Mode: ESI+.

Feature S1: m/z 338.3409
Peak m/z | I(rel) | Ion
55.0580 | 1.4 | 
57.0737 | 1.6 | 
69.0724 | 2.5 | 
81.0713 | 1.4 | 
83.0874 | 2.6 | 
95.0863 | 1.6 | C7H11+
97.1027 | 2.0 | 
109.1022 | 1.4 | C8H13+
111.1172 | 1.1 | C8H15+
114.0927 | 1.2 | 
121.1019 | 2.2 | C9H13+
123.1178 | 1.2 | C9H15+
135.1168 | 2.5 | C10H15+
142.1219 | 1.1 | C8H16NO+
149.1316 | 2.1 | C11H17+
156.1391 | 1.2 | C9H18NO+
163.1491 | 1.7 | C12H19+
177.1625 | 1.3 | 
240.2325 | 1.1 | C15H30NO+ loss of C7H14
303.3054 | 10.1 | C22H39+ loss of H2O + NH3
321.3145 | 16.6 | C22H41O+ loss of NH3
338.3421 | 100.0 | C22H44NO+ precursor
Composition C22H44NO+; not identified further. Class: Fatty Acyls. Confidence 1.00. Elutes at 268 s.

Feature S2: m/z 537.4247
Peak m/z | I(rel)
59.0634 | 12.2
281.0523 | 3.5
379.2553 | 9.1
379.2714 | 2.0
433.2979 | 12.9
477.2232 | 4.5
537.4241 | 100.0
No confident match or formula. Elutes at 250 s.

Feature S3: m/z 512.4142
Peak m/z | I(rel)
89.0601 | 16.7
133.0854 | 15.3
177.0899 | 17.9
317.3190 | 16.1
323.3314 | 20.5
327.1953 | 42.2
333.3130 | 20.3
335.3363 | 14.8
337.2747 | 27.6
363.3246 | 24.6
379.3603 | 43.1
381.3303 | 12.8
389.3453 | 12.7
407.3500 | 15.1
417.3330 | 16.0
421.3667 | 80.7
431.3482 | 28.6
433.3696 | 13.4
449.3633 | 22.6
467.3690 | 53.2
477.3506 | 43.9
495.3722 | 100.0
Not annotated. Elutes at 227 s.

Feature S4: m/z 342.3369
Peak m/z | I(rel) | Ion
71.0871 | 6.0 | 
85.1023 | 5.7 | C6H13+
125.0948 | 4.3 | 
143.1109 | 4.5 | 
149.1321 | 5.7 | C11H17+
153.1279 | 4.8 | C10H17O+
167.1414 | 4.4 | 
171.1363 | 5.4 | 
177.1671 | 5.6 | 
181.1599 | 4.5 | C12H21O+
185.1491 | 7.1 | 
199.1682 | 6.0 | C12H23O2+
209.1890 | 5.7 | 
213.1854 | 8.3 | C13H25O2+
227.1978 | 7.5 | 
241.2164 | 10.8 | C15H29O2+
255.2274 | 5.5 | 
269.2486 | 6.1 | C17H33O2+ loss of C4H11N
289.2869 | 10.7 | 
307.2979 | 17.0 | C21H39O+ loss of H2O + NH3
325.3105 | 100.0 | C21H41O2+ loss of NH3
342.3376 | 43.7 | C21H44NO2+ precursor
Composition C21H44NO2+; not identified further. Confidence 0.99. Elutes at 242 s.
Ranked candidates for C21H40O2 [M+NH4]+: 0.10 10-[(1R,2S)-2-octylcyclopropyl]decanoic acid, CCCCCCCCC1CC1CCCCCCCCCC(=O)O; 0.90 other

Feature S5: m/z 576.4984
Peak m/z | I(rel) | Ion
95.0888 | 1.6 | 
119.0923 | 1.8 | 
149.0996 | 1.2 | 
149.1324 | 1.2 | 
179.1410 | 2.0 | 
181.1212 | 2.0 | 
183.1409 | 1.8 | 
209.1525 | 1.4 | 
279.2315 | 40.4 | C18H31O2+
291.2373 | 1.7 | 
333.2769 | 4.9 | C22H37O2+
351.2599 | 1.2 | 
375.3244 | 1.9 | 
403.3499 | 4.3 | 
404.3850 | 2.0 | 
425.3793 | 2.1 | 
435.3858 | 2.8 | 
447.3472 | 4.2 | C28H47O4+
523.4443 | 2.9 | 
541.4606 | 17.7 | C36H61O3+ loss of H2O + NH3
559.4709 | 100.0 | C36H63O4+ loss of NH3
576.4997 | 96.5 | C36H66NO4+ precursor
Ion C36H66NO4+, likely [M+NH4]+ of C36H62O4; structure open. Confidence 0.96. Elutes at 262 s.

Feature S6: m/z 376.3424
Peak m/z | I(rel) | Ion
57.0745 | 2.2 | 
71.0872 | 1.5 | 
83.0879 | 1.2 | 
85.1028 | 2.0 | 
95.0872 | 3.9 | 
97.1033 | 2.2 | 
109.1002 | 2.2 | 
111.1138 | 1.5 | 
123.1152 | 2.0 | 
151.1456 | 1.1 | 
249.2630 | 1.7 | 
267.2701 | 17.3 | C18H35O+
285.2773 | 7.7 | C18H37O2+ loss of C3H9NO2
340.2297 | 1.1 | 
341.3053 | 100.0 | C21H41O3+ loss of H2O + NH3
359.3177 | 55.8 | C21H43O4+ loss of NH3
376.3414 | 14.7 | C21H46NO4+ precursor
Ion C21H46NO4+, likely [M+NH4]+ of C21H42O4; structure open. Class: Glycerolipids. Confidence 1.00. Elutes at 222 s.

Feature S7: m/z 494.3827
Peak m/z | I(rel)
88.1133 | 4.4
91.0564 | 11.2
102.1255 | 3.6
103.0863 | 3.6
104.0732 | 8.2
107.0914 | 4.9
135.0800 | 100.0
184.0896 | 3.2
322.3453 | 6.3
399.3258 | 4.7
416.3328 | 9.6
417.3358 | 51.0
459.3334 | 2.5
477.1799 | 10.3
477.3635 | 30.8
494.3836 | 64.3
No annotation. Elutes at 255 s.

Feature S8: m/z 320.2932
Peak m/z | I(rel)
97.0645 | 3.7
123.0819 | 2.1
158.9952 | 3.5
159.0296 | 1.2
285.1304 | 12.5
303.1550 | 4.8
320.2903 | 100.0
Unassigned. Elutes at 221 s.

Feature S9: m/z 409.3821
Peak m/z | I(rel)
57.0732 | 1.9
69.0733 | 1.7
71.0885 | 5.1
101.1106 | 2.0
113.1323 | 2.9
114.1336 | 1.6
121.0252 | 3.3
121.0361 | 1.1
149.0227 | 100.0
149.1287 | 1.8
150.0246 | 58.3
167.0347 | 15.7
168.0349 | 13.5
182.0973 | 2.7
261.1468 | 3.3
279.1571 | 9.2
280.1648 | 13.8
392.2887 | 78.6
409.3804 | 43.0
No confident match or formula. Elutes at 271 s.

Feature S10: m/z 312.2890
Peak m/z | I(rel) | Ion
69.0743 | 5.5 | 
83.0895 | 4.4 | 
91.0612 | 4.6 | 
95.0860 | 5.8 | C7H11+
109.1001 | 4.7 | 
123.1142 | 3.5 | 
133.1063 | 6.7 | 
135.1169 | 4.2 | C10H15+
147.1170 | 4.2 | C11H15+
149.1389 | 7.8 | 
161.1331 | 11.9 | C12H17+
163.1481 | 11.2 | C12H19+
175.1513 | 4.2 | 
189.1609 | 8.9 | 
217.1919 | 4.3 | 
245.2261 | 18.3 | C18H29+ loss of CH9NO2
256.2633 | 7.7 | C16H34NO+ loss of C3H4O
263.2382 | 29.4 | C18H31O+ loss of CH7NO
295.1900 | 9.6 | 
295.2129 | 8.2 | 
295.2632 | 20.2 | C19H35O2+ loss of NH3
312.2902 | 100.0 | C19H38NO2+ precursor
Composition C19H38NO2+; not identified further. Confidence 0.96. Elutes at 249 s.

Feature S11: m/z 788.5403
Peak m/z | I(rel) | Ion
168.1158 | 1.4 | 
184.0748 | 2.1 | 
311.2578 | 6.0 | C19H35O3+
335.2566 | 14.4 | C21H35O3+
337.2741 | 100.0 | C21H37O3+
339.2900 | 15.7 | C21H39O3+
363.2908 | 6.2 | C23H39O3+
599.5022 | 3.2 | 
621.3012 | 1.7 | 
644.2753 | 1.0 | 
647.5041 | 3.4 | 
735.4875 | 2.3 | 
753.5081 | 7.1 | C42H74O9P+ loss of H2O + NH3
770.4945 | 1.1 | 
771.5199 | 25.3 | C42H76O10P+ loss of NH3
788.5414 | 33.2 | C42H79NO10P+ precursor
Ion C42H79NO10P+, likely [M+NH4]+ of C42H75O10P; structure open. Class: Glycerophospholipids. Confidence 0.97. Elutes at 282 s.

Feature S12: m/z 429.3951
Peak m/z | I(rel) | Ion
57.0732 | 1.3 | 
67.0569 | 7.6 | 
81.0658 | 1.7 | 
109.1016 | 70.6 | C8H13+
127.1109 | 13.6 | C8H15O+
165.0907 | 2.0 | 
180.9894 | 1.3 | 
248.0674 | 2.2 | 
249.2530 | 2.0 | 
267.2654 | 6.6 | 
393.3705 | 57.2 | C26H49O2+ loss of 2 H2O
411.3810 | 100.0 | C26H51O3+ loss of H2O
Ion C26H53O4+, likely [M+H]+ of C26H52O4; structure open. Class: Fatty Acyls. Confidence 1.00. Elutes at 274 s.

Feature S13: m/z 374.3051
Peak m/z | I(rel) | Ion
91.0551 | 13.5 | C7H7+
93.0709 | 10.6 | C7H9+
105.0713 | 9.4 | 
117.0708 | 14.5 | C9H9+
119.0862 | 17.8 | C9H11+
121.1024 | 12.3 | 
131.0861 | 25.7 | C10H11+
133.1015 | 18.6 | C10H13+
143.0855 | 9.0 | C11H11+
145.1015 | 19.9 | C11H13+
147.1168 | 13.5 | C11H15+
159.1169 | 17.6 | C12H15+
161.1328 | 13.1 | C12H17+
171.1174 | 11.2 | C13H15+
173.1322 | 15.1 | C13H17+
185.1327 | 9.9 | C14H17+
187.1485 | 9.4 | C14H19+
269.2261 | 12.8 | C20H29+
293.2270 | 11.0 | C22H29+ loss of C2H11NO2
311.2380 | 16.5 | C22H31O+ loss of C2H9NO
357.2809 | 29.4 | C24H37O2+ loss of NH3
374.3071 | 100.0 | C24H40NO2+ precursor
Tentative composition C24H40NO2+. Confidence 0.69. Elutes at 250 s.

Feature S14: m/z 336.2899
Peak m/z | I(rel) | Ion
81.0708 | 9.3 | C6H9+
93.0707 | 8.2 | C7H9+
95.0857 | 14.2 | C7H11+
105.0679 | 7.5 | 
119.0865 | 11.5 | C9H11+
121.0990 | 8.7 | 
133.0981 | 7.6 | 
135.1177 | 8.4 | C10H15+
149.1285 | 7.1 | 
157.1008 | 11.1 | C12H13+
175.1490 | 10.2 | C13H19+
177.1649 | 8.1 | C13H21+
189.1722 | 7.1 | 
203.1800 | 18.3 | C15H23+
207.1322 | 7.4 | 
245.2278 | 15.0 | C18H29+ loss of C3H9NO2
249.1916 | 7.6 | 
269.2263 | 18.9 | C20H29+ loss of CH9NO2
287.2386 | 50.5 | C20H31O+ loss of CH7NO
319.2629 | 100.0 | C21H35O2+ loss of NH3
319.2981 | 29.6 | 
336.2881 | 87.2 | C21H38NO2+ precursor
Composition C21H38NO2+; not identified further. Confidence 0.99. Elutes at 231 s.

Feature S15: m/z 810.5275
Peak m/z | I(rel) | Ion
184.0717 | 2.8 | 
293.2280 | 1.9 | 
309.2284 | 1.2 | 
311.2571 | 100.0 | C19H35O3+
313.2708 | 2.6 | 
335.2539 | 2.5 | 
359.2593 | 1.9 | 
385.2726 | 76.5 | 
621.4809 | 5.4 | 
751.5056 | 1.2 | 
757.4993 | 1.2 | 
775.4861 | 9.6 | 
775.5212 | 2.0 | 
793.5015 | 29.2 | C44H74O10P+ loss of NH3
810.5236 | 54.9 | C44H77NO10P+ precursor
Ion C44H77NO10P+, likely [M+NH4]+ of C44H73O10P; structure open. Class: Glycerophospholipids. Confidence 0.98. Elutes at 262 s.

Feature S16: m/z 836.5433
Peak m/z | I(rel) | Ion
203.1770 | 1.1 | 
269.2240 | 1.5 | 
337.2733 | 100.0 | C21H37O3+
361.2739 | 51.0 | C23H37O3+
385.2738 | 78.5 | 
387.2891 | 1.3 | 
647.5004 | 4.1 | 
783.4950 | 2.3 | 
801.5052 | 15.3 | C46H74O9P+ loss of H2O + NH3
819.5148 | 45.4 | C46H76O10P+ loss of NH3
836.5400 | 59.6 | C46H79NO10P+ precursor
Ion C46H79NO10P+, likely [M+NH4]+ of C46H75O10P; structure open. Class: Glycerophospholipids. Confidence 0.99. Elutes at 275 s.

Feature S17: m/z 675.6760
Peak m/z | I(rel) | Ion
135.1165 | 1.1 | 
303.3039 | 6.2 | C22H39+
321.3150 | 11.3 | C22H41O+
338.3417 | 100.0 | C22H44NO+
616.1786 | 6.7 | 
675.6754 | 37.5 | C44H87N2O2+ precursor
Composition C44H87N2O2+; not identified further. Class: Fatty Acyls. Confidence 0.98. Elutes at 272 s.

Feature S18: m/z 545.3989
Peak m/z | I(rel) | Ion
131.0626 | 1.1 | 
132.0478 | 1.2 | 
149.0754 | 7.2 | C5H13N2OS+
261.1262 | 3.3 | 
267.2686 | 3.3 | 
296.2961 | 2.3 | 
338.3044 | 23.1 | C21H40NO2+
415.3347 | 100.0 | 
485.1047 | 1.3 | 
527.3863 | 52.5 | C29H55N2O4S+ loss of H2O
545.3959 | 31.4 | C29H57N2O5S+ precursor
Ion C29H57N2O5S+, likely [M+H]+ of C29H56N2O5S; structure open. Class: Fatty Acyls. Confidence 0.94. Elutes at 243 s.
Ranked candidates for C29H56N2O5S [M+H]+: 0.17 CCCCCCCCCCCCCCCCCC(=O)SCCNC(=O)CCNC(=O)C(O)C(C)(C)CO (in silico); 0.83 other

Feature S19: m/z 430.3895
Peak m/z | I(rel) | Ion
57.0759 | 0.5 | 
88.1144 | 1.4 | 
98.0971 | 1.5 | C6H12N+
102.1273 | 0.8 | C6H16N+
156.1377 | 2.1 | C9H18NO+
165.0810 | 0.5 | 
166.0936 | 0.6 | 
174.1498 | 10.9 | C9H20NO2+
297.2775 | 11.0 | C19H37O2+
395.3457 | 3.5 | 
395.3826 | 0.6 | 
412.3760 | 1.8 | 
413.3411 | 0.7 | 
413.3603 | 0.9 | C25H49O4+ loss of NH3
430.3896 | 100.0 | C25H52NO4+ precursor
Ion C25H52NO4+, likely [M+H]+ of C25H51NO4; structure open. Class: Fatty Acyls. Confidence 0.95. Elutes at 259 s.
Ranked candidates for C25H51NO4 [M+H]+: 0.17 CCCCCCCCCCCCCCCC(=O)OC(C)CN(CC(C)O)CC(C)O (in silico); 0.83 other

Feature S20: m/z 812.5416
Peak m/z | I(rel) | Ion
147.1216 | 1.7 | 
184.0719 | 9.5 | 
185.1366 | 1.9 | 
192.1382 | 4.1 | C12H18NO+
197.1357 | 1.6 | 
263.2444 | 2.1 | 
311.2560 | 21.4 | 
337.2733 | 81.5 | C21H37O3+
339.2896 | 99.0 | C21H39O3+
359.2571 | 70.5 | C23H35O3+
361.2744 | 54.1 | C23H37O3+
363.2888 | 1.9 | 
387.2886 | 20.4 | C25H39O3+
623.4998 | 7.4 | 
627.5273 | 3.0 | 
759.4973 | 6.5 | C44H72O8P+ loss of 2 H2O + NH3
777.5037 | 18.2 | C44H74O9P+ loss of H2O + NH3
777.5400 | 3.1 | 
794.4907 | 2.4 | 
794.5293 | 3.6 | 
795.5177 | 69.7 | C44H76O10P+ loss of NH3
812.5425 | 100.0 | C44H79NO10P+ precursor
Tentative composition C44H79NO10P+. Elutes at 282 s.

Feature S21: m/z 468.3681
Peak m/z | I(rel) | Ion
107.0901 | 10.8 | 
117.0732 | 7.1 | 
133.0861 | 17.7 | 
135.0812 | 100.0 | C9H11O+
177.1165 | 5.2 | 
283.1793 | 48.9 | C15H25NO4+•
367.2410 | 5.0 | 
391.3269 | 25.9 | 
451.3445 | 13.9 | C27H47O5+ loss of NH3
451.3725 | 9.7 | 
Composition C27H50NO5+; not identified further. Confidence 0.94. Elutes at 250 s.

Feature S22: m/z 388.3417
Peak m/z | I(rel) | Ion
55.0573 | 1.9 | 
57.0731 | 1.6 | 
71.0880 | 4.6 | 
83.0497 | 2.3 | 
101.0600 | 10.1 | C5H9O2+
111.0447 | 16.1 | C6H7O2+
113.1406 | 1.2 | 
129.0552 | 54.2 | C6H9O3+
147.0654 | 16.0 | C6H11O4+
241.1822 | 15.0 | 
259.1912 | 20.2 | C14H27O4+
371.2253 | 2.4 | 
371.2408 | 1.6 | 
371.3146 | 100.0 | C22H43O4+ loss of NH3
388.3448 | 15.6 | C22H46NO4+ precursor
Composition C22H46NO4+; not identified further. Class: Fatty Acyls. Confidence 1.00. Elutes at 250 s.

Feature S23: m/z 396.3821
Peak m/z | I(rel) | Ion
55.0564 | 0.7 | 
69.0700 | 1.2 | 
83.0893 | 1.4 | 
95.0876 | 0.6 | 
97.1005 | 1.3 | 
111.1178 | 0.8 | 
121.0990 | 0.6 | 
135.1210 | 1.2 | 
337.3105 | 47.5 | C22H41O2+ loss of C3H9N
337.3458 | 1.1 | 
378.3410 | 1.3 | 
379.3022 | 3.1 | 
379.3689 | 2.2 | 
396.3825 | 100.0 | C25H50NO2+ precursor
Ion C25H50NO2+, likely [M]+ of C25H50NO2; structure open. Confidence 0.94. Elutes at 237 s.

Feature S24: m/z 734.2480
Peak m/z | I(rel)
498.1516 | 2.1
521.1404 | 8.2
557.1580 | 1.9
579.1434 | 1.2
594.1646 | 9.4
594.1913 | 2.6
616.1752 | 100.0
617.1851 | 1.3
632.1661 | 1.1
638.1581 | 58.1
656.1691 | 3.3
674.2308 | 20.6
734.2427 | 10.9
Unassigned. Elutes at 236 s.

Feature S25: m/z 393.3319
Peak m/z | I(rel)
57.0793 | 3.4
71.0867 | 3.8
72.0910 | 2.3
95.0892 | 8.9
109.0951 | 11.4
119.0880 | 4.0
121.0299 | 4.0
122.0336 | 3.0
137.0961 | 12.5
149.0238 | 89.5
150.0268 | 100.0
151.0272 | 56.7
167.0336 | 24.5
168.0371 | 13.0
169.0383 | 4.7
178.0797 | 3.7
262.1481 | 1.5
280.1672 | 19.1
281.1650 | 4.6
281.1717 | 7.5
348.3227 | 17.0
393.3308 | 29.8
No confident match or formula. Elutes at 268 s.

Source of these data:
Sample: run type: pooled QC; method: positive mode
Title: Metabolomics Workbench ST000674 - GNPS - Bmal1-ethanol based diet and liver injury
Accession: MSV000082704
